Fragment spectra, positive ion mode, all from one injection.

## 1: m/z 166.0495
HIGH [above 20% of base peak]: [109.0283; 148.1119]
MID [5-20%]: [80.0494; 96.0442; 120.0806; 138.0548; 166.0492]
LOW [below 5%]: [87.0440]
The ion is C8H8NO3+. Retention 547 s.
Peaks: 166.0492 = C8H8NO3+ precursor; 138.0548 = C7H8NO2+; 109.0283 = C6H5O2+; 96.0442 = C5H6NO+; 80.0494 = C5H6N+
Structure candidates for C8H9NO4 [M+H-H2O]+, most likely first: 2-[(2-methylfuran-3-carbonyl)amino]acetic acid, Cc1occc1C(=O)NCC(=O)O, p=10%; other, p=90%

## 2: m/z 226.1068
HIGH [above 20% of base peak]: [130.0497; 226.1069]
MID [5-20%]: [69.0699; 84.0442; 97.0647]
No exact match. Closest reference: a known compound, CCCC=CC(=O)NC(CCC(N)=O)C(=O)O ([M+H]+ 243.1339), shifted by -17.0265 (-H3N). Ion formula C11H16NO4+. Treat the relationship as a lead only. Retention 548 s.
Peaks: 226.1069 = C11H16NO4+ precursor; 130.0497 = C5H8NO3+; 97.0647 = C6H9O+; 84.0442 = C4H6NO+; 69.0699 = C5H9+

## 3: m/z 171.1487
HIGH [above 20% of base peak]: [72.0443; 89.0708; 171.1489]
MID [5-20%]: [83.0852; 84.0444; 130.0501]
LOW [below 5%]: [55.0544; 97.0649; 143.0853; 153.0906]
C9H19N2O+; most likely C9H18N2O as [M+H]+. No structure assigned. Retention 549 s.
Peaks: 171.1489 = C9H19N2O+ precursor; 97.0649 = C6H9O+; 89.0708 = C3H9N2O+; 84.0444 = C4H6NO+; 83.0852 = C6H11+; 72.0443 = C3H6NO+; 55.0544 = C4H7+
Structure candidates for C9H18N2O [M+H]+, most likely first: 3-Cyclohexyl-1,1-dimethylurea, CN(C)C(=O)NC1CCCCC1, p=11%; other, p=89%

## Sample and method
Species: Homo sapiens
Sample: material: urine; treatment: nonsmokers; method: LC-MS/MS positive, data-dependent MS2 setting IE2
Title: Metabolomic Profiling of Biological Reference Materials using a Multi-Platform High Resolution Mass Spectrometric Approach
Tags: Metabolomics, Biofluid
